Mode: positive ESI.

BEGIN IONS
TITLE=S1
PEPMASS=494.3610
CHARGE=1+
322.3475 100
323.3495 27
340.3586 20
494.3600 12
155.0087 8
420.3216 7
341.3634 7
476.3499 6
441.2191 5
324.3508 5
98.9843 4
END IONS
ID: Losses: H2O (water) to 476.3499. [M+H]+ of LPE O-20:1, C25H52NO6P; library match, given at the level the spectrum supports. Class: ether lysophosphatidylethanolamine. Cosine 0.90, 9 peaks. tR 8.4 min.

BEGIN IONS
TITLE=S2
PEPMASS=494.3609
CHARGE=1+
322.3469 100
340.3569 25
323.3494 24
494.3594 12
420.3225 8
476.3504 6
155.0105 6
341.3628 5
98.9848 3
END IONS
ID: Peaks explained: 340.3569 C22H46NO+, 322.3469 C22H44N+. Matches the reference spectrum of LPE O-20:1: C25H52NO6P, ion [M+H]+. Class: ether lysophosphatidylethanolamine. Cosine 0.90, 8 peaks. tR 8.5 min.

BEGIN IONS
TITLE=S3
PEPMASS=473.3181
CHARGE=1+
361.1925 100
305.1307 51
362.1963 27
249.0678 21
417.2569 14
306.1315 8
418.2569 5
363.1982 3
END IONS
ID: Assigned ions: 361.1925 C21H30O3P+, 305.1307 C17H22O3P+, 249.0678 C13H14O3P+. Likely formula C29H45O3P ([M+H]+, ion C29H46O3P+). Class: Benzene and substituted derivatives. Estimated probability 0.94. tR 9.8 min.
Chance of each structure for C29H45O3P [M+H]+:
  CC(C)(C)c1ccc(OP(C)(=O)Oc2ccc(C(C)(C)C)cc2C(C)(C)C)c(C(C)(C)C)c1: 0.25
  bis(2,4-ditert-butylphenyl) methyl phosphite, COP(Oc1ccc(C(C)(C)C)cc1C(C)(C)C)Oc1ccc(C(C)(C)C)cc1C(C)(C)C: 0.14
  Cc1cc(C(C)(C)C)c(OP(O)Oc2ccc(C(C)(C)C)cc2C(C)(C)C)c(C(C)(C)C)c1: 0.11
  none of these: 0.50

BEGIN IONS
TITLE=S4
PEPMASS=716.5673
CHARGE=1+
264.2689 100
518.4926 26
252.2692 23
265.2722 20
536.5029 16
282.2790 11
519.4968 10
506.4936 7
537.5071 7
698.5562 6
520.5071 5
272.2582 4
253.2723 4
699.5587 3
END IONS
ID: Fragment formulas: 536.5029 C34H66NO3+, 518.4926 C34H64NO2+, 264.2689 C18H34N+, 252.2692 C17H34N+. Likely formula C40H77NO9 ([M+H]+, ion C40H78NO9+). Class: Sphingolipids. Estimated probability 1.00. tR 10.2 min.

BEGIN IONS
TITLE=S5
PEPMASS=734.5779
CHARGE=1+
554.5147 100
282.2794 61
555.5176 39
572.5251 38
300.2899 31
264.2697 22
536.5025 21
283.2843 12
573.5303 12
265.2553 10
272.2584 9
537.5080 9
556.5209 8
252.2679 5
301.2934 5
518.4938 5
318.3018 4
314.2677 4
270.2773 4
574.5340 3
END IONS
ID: Main product ions: 554.5147 C34H68NO4+, 282.2794 C18H36NO+. Likely formula C40H79NO10 ([M+H]+, ion C40H80NO10+). Class: Sphingolipids. Estimated probability 0.99. tR 9.9 min.

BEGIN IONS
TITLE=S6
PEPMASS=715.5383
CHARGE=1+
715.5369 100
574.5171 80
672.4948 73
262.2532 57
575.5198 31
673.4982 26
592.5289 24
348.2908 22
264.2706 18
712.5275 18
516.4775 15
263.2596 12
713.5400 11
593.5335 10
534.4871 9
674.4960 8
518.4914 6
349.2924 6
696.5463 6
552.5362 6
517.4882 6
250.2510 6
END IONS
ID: Fragments: 672.4948 C35H72NNaO7P+, 574.5171 C35H69NNaO3+, 262.2532 C18H32N+. The ion is C37H77N2NaO7P+. Class: Organic phosphoric acids and derivatives. Estimated probability 0.95. tR 9.9 min.

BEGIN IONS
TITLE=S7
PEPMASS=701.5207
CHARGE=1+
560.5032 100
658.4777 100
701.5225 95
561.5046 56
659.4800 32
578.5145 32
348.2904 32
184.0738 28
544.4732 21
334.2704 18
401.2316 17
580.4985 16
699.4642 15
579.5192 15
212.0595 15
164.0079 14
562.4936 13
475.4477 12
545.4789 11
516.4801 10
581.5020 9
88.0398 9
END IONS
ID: The ion is C36H75N2NaO7P+. Class: Organic phosphoric acids and derivatives. Another ion of the same compound would help confirm this. Estimated probability 0.92. tR 9.7 min.

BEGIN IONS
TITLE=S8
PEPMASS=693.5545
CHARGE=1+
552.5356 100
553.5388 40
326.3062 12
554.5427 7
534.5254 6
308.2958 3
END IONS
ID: Fragments: 552.5356 C35H70NO3+, 326.3062 C20H40NO2+. Lipid PE-Cer 35:0;O3 (C37H77N2O7P, [M+H]+); chains and positions are not fixed. Estimated probability 0.92. tR 10.0 min.

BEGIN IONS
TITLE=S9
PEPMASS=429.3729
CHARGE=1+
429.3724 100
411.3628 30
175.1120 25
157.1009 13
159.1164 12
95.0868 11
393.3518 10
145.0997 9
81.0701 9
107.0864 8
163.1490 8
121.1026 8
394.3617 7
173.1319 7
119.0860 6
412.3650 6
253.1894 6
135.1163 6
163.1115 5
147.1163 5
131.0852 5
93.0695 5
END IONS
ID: Fragments: 411.3628 C29H47O+, 175.1120 C12H15O+, 157.1009 C12H13+. Likely formula C29H48O2 ([M+H]+, ion C29H49O2+). Class: Steroids and steroid derivatives. Estimated probability 0.92. tR 10.0 min.
Chance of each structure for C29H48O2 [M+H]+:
  1alpha-Hydroxyvitamin D5, C=C1C(=CC=C2CCCC3(C)C2CCC3C(C)CCC(CC)C(C)C)CC(O)CC1O: 0.10
  6alpha-hydroxystigmast-4-en-3-one, CCC(CCC(C)C1CCC2C3CC(O)C4=CC(=O)CCC4(C)C3CCC12C)C(C)C: 0.09
  CCC(CCC(C)C1CCC2C3C(=O)C=C4CC(O)CCC4(C)C3CCC12C)C(C)C: 0.08
  1alpha-hydroxy-26,27-dimethylvitamin D3, C=C1C(=CC=C2CCCC3(C)C2CCC3C(C)CCCC(CC)CC)CC(O)CC1O: 0.03
  none of these: 0.70

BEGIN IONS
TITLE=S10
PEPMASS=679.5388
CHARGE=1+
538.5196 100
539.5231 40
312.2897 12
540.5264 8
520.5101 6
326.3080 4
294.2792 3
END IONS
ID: Assigned ions: 538.5196 C34H68NO3+, 520.5101 C34H66NO2+, 312.2897 C19H38NO2+. Likely formula C36H75N2O7P ([M+H]+, ion C36H76N2O7P+). Class: Organic phosphoric acids and derivatives. Estimated probability 0.96. tR 9.6 min.

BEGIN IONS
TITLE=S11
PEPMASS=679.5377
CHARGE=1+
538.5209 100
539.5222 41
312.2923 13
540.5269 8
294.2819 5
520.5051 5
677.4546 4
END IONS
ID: Likely formula C36H75N2O7P ([M+H]+, ion C36H76N2O7P+). Class: Organic phosphoric acids and derivatives. Estimated probability 0.98. tR 9.5 min.

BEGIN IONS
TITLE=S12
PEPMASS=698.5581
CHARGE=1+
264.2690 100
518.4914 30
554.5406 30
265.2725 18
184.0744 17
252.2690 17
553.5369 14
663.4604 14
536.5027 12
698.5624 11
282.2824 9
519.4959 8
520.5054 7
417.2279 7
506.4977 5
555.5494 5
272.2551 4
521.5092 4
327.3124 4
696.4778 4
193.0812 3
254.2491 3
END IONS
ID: Assigned ions: 553.5369 C39H69O+, 518.4914 C34H64NO2+, 264.2690 C18H34N+, 252.2690 C17H34N+. Lipid: HexCer 18:1;O2/16:1 (C40H75NO8, [M+H]+). tR 10.3 min.

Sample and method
Organism: Homo sapiens
Acquired on: maXis
Preparation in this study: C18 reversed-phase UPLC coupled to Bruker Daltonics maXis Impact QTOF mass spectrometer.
Study design: Human fecal samples analysed by untargeted LC-MS metabolomics.
Material: feces
Method: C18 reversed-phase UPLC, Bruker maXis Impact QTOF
Title: ONR - Human- QTOF
